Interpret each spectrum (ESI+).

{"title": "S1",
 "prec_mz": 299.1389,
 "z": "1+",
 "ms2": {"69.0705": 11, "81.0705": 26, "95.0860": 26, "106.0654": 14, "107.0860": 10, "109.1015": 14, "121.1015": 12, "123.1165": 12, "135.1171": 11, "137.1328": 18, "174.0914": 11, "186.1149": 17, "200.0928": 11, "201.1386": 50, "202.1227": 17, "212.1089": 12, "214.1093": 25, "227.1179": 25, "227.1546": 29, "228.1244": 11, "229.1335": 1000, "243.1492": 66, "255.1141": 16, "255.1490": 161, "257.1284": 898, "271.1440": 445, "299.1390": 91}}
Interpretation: Main product ions: 271.1440 C16H19N2O2+, 257.1284 C15H17N2O2+, 255.1490 C16H19N2O+, 229.1335 C14H17N2O+. Ion formula C17H19N2O3+; adduct and structure open. Confidence 0.98. It comes off at 434 s.

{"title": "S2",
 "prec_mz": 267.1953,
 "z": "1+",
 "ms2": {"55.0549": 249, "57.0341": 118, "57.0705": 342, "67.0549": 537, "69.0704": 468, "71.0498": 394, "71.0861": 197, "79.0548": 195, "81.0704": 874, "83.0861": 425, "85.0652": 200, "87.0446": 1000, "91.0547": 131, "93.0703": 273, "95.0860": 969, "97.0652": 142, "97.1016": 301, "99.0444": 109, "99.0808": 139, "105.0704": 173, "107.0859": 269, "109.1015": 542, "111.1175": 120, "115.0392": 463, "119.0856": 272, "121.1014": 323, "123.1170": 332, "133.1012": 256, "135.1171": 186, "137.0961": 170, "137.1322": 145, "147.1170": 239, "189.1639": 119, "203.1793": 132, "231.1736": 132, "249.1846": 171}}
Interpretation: Peaks explained: 109.1015 C8H13+, 95.0860 C7H11+, 81.0704 C6H9+. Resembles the [M+H]+ spectrum of FA 18:2;O (m/z 297.2424); the precursor differs by -C2H6. So [M+H]+ of C16H26O3. The formula is firmer than the structure. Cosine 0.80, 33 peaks. It comes off at 428 s.

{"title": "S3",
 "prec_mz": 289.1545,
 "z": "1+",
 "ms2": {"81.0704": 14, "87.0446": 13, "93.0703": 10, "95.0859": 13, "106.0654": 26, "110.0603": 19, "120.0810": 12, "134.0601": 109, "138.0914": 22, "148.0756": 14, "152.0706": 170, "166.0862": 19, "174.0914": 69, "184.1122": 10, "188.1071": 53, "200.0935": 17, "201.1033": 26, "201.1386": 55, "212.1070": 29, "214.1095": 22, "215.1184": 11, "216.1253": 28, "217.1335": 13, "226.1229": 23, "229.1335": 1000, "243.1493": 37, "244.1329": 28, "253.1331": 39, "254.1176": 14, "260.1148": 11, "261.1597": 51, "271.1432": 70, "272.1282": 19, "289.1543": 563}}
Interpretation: Fragments: 229.1335 C14H17N2O+, 152.0706 C8H10NO2+, 134.0601 C8H8NO+. Ion formula C16H21N2O3+; adduct and structure open. Confidence 1.00. It comes off at 433 s.

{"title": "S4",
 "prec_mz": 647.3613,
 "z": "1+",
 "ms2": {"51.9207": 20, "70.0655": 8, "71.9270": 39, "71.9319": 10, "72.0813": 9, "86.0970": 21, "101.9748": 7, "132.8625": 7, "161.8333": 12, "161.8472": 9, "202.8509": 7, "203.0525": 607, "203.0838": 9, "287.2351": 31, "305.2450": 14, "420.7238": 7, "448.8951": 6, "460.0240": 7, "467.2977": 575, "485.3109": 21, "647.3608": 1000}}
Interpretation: Assigned ions: 287.2351 C18H32NaO+, 203.0525 C6H12NaO6+. C30H56NaO13+; most likely C30H56O13 as [M+Na]+. No structure assigned. Confidence 0.93. It comes off at 428 s.
Chance of each structure for C30H56O13 [M+Na]+: CCCCCCC(O)CCCCCCCCCCC(=O)OCC1(OC2OC(CO)C(O)C(O)C2O)OC(CO)C(O)C1O: 0.06; CCCCCCCCCCCCCCCCC(C(=O)O)C1(OC2(CO)OC(CO)C(O)C2O)OC(CO)C(O)C(O)C1O: 0.04; other: 0.90

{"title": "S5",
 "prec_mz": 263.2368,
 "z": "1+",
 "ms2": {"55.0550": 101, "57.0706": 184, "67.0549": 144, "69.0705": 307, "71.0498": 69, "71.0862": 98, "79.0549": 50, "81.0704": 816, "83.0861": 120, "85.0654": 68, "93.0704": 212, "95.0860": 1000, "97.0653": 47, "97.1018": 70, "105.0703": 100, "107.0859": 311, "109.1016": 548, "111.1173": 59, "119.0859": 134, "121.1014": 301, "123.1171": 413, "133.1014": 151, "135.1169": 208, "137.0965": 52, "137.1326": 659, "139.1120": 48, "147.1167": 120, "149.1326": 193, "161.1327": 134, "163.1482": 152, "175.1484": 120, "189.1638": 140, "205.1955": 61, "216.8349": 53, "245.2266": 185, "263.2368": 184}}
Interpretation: Ion formula C18H31O+; adduct and structure open. Confidence 1.00. It comes off at 434 s.
Chance of each structure for C18H30O [M+H]+: 6-methyl-8-(2,6,6-trimethylcyclohexen-1-yl)oct-5-en-2-one, CC(=O)CCC=C(C)CCC1=C(C)CCCC1(C)C: 0.38; 5-ethyl-9,13-dimethyltetradeca-3,8,12-trien-2-one, CCC(C=CC(C)=O)CCC=C(C)CCC=C(C)C: 0.08; other: 0.54

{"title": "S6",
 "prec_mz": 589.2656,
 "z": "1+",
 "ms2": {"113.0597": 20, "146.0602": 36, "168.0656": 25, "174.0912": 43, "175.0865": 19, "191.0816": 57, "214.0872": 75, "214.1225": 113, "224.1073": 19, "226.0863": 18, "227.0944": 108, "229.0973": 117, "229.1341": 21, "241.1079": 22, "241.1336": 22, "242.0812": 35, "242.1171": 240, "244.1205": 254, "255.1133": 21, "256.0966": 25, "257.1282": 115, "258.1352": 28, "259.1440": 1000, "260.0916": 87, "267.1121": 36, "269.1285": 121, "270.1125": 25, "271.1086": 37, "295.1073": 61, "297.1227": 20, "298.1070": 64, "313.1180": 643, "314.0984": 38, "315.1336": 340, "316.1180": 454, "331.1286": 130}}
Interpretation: No annotation. It comes off at 431 s.

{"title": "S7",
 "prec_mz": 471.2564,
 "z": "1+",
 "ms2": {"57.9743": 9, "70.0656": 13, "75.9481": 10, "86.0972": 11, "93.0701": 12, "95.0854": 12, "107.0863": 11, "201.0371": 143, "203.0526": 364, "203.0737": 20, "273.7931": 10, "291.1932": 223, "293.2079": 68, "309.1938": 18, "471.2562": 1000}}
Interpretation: Assigned ions: 291.1932 C16H28NaO3+, 203.0526 C6H12NaO6+, 201.0371 C6H10NaO6+. C22H40NaO9+; most likely C22H40O9 as [M+Na]+. No structure assigned. Confidence 0.96. It comes off at 433 s.

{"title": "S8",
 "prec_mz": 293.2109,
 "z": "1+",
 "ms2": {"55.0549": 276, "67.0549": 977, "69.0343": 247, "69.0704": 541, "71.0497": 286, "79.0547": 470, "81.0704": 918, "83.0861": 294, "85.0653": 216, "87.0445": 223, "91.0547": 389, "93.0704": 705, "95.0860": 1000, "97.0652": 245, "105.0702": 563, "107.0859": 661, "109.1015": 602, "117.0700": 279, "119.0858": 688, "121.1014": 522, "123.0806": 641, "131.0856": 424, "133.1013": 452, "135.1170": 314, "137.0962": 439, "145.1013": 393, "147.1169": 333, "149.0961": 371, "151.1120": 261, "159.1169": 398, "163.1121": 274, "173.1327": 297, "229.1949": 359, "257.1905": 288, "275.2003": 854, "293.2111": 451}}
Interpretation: Fragments: 119.0858 C9H11+, 107.0859 C8H11+, 95.0860 C7H11+, 93.0704 C7H9+, 81.0704 C6H9+, 67.0549 C5H7+. Ion formula C18H29O3+; adduct and structure open. Class: Fatty Acyls. Confidence 1.00. It comes off at 435 s.

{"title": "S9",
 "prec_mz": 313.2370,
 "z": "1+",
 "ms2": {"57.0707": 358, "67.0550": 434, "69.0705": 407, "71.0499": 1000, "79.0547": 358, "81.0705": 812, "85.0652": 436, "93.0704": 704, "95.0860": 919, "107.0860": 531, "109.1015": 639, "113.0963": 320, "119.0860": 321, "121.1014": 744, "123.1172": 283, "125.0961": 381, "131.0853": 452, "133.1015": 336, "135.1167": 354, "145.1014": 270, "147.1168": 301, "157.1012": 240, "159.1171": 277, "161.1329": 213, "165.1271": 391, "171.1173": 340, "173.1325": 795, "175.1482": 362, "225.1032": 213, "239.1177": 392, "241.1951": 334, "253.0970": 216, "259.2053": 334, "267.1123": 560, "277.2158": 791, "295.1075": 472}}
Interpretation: Ion formula C18H33O4+; adduct and structure open. Confidence 1.00. It comes off at 432 s.

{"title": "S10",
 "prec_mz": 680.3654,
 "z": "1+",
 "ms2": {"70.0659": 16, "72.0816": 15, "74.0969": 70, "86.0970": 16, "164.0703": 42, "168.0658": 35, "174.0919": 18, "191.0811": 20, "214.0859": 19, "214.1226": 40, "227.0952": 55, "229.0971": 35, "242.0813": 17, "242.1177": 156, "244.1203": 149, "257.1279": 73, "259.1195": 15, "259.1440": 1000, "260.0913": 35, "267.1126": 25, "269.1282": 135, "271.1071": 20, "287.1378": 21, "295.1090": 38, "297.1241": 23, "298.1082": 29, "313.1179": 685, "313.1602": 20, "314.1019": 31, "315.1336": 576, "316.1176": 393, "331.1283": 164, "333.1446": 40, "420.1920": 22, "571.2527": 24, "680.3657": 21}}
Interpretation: No confident match or formula. It comes off at 428 s.

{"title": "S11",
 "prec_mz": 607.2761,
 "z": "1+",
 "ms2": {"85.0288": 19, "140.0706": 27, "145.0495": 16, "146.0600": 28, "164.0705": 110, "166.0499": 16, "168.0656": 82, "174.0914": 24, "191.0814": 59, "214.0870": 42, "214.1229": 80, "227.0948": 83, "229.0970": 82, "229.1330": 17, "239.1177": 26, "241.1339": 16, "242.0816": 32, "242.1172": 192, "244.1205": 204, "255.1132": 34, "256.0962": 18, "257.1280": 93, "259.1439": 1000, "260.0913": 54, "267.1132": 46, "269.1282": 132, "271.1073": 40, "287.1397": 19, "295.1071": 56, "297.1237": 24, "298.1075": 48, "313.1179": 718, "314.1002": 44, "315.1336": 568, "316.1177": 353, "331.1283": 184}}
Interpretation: Unassigned. It comes off at 428 s.

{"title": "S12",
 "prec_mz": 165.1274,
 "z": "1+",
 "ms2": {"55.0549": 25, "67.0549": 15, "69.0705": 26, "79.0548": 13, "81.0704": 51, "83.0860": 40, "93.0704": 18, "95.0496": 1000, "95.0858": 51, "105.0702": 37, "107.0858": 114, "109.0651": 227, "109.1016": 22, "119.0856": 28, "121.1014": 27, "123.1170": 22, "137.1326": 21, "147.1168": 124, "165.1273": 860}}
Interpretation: Peaks explained: 147.1168 C11H15+, 109.0651 C7H9O+, 107.0858 C8H11+, 95.0858 C7H11+, 95.0496 C6H7O+, 81.0704 C6H9+. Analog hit: Cashmeran | CC1C(C)(C)C2=C(C(=O)CCC2)C1(C)C | [M+H]+ | delta -42.0470 | -C3H6. Likely C11H16O, observed as [M+H]+. The link is tentative. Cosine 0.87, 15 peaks. Co-elutes with S9, which gives this ion as a fragment: possibly formed in the source. It comes off at 429 s.

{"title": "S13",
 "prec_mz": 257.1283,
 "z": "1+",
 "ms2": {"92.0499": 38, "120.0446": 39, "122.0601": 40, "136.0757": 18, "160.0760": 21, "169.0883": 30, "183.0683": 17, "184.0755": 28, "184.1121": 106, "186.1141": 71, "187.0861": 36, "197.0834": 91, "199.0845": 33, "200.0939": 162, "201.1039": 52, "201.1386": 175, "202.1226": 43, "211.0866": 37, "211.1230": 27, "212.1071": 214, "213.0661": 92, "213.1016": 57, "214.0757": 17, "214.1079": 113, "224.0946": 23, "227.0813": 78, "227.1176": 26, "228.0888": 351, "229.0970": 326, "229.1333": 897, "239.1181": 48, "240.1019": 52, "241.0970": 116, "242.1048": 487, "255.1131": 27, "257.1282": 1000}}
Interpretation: Main product ions: 229.1333 C14H17N2O+, 229.0970 C13H13N2O2+. Ion formula C15H17N2O2+; adduct and structure open. May be an in-source fragment. Confidence 1.00. It comes off at 435 s.

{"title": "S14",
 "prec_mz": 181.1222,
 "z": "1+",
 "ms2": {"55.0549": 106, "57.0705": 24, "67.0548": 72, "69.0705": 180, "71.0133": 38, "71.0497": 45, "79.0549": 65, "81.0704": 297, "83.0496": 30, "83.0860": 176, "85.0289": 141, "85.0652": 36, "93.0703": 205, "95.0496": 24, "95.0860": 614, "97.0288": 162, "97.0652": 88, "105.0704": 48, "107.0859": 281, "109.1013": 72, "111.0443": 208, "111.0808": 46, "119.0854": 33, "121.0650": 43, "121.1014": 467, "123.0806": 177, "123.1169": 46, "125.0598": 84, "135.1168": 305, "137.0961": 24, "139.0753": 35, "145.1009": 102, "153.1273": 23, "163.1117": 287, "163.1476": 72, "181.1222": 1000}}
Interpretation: Fragments: 121.1014 C9H13+, 95.0860 C7H11+. Ion formula C11H17O2+; adduct and structure open. Confidence 1.00. It comes off at 429 s.

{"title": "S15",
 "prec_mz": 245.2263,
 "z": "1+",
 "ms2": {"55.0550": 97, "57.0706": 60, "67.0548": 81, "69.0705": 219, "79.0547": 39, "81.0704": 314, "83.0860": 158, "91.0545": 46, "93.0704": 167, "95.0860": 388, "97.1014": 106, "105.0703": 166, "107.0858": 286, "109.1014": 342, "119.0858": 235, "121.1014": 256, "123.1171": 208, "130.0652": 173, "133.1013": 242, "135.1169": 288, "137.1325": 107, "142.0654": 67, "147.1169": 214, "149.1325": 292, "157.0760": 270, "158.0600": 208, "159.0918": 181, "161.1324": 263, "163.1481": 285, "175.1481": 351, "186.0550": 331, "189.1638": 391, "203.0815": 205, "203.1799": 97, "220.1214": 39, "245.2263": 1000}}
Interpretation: Assigned ions: 189.1638 C14H21+, 95.0860 C7H11+. Ion formula C18H29+; adduct and structure open. Confidence 1.00. It comes off at 435 s.

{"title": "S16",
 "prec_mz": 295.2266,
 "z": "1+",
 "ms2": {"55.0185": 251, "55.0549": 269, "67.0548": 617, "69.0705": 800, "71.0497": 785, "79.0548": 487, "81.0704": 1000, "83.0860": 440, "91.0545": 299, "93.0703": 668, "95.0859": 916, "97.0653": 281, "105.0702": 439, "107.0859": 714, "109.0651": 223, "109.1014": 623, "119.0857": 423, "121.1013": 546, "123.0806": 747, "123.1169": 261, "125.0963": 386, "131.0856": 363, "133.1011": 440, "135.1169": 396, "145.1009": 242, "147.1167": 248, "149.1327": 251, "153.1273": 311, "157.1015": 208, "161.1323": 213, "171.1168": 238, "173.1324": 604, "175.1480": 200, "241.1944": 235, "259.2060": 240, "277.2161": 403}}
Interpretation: Main product ions: 95.0859 C7H11+, 81.0704 C6H9+. Ion formula C18H31O3+; adduct and structure open. Confidence 1.00. It comes off at 427 s.

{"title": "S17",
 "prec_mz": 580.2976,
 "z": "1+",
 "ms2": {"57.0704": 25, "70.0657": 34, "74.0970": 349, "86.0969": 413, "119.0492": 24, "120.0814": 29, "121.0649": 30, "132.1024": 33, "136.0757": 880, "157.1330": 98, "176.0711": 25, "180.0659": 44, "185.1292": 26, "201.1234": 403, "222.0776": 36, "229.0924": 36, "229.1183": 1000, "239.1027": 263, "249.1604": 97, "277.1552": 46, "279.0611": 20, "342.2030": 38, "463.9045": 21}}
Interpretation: Assigned ions: 229.1183 C10H17N2O4+, 136.0757 C8H10NO+, 86.0969 C5H12N+. C27H42N5O9+; most likely C27H41N5O9 as [M+H]+. No structure assigned. Confidence 0.98. It comes off at 432 s.

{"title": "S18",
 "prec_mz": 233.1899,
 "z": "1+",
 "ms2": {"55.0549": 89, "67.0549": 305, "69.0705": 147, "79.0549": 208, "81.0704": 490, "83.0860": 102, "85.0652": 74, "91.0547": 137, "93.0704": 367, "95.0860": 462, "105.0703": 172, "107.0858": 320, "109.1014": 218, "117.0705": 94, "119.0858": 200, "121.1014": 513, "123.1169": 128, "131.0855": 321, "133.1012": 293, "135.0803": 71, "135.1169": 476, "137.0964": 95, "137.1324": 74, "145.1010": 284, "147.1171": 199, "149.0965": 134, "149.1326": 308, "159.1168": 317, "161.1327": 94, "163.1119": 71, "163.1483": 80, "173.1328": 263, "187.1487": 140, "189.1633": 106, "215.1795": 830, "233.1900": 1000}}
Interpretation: Fragments: 215.1795 C16H23+, 121.1014 C9H13+. Ion formula C16H25O+; adduct and structure open. Confidence 1.00. It comes off at 436 s.

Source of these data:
Organism: Chlorogloeopsis fritschii PCC 6912
Instrument: Q Exactive HF
This injection: extract: solid phase extraction; material: culture supernatant; setting: shaking flask culture
Dataset: Non-targeted metabolomics with extracts of 20 cyanobacterial strains - contribution to microbeMASST
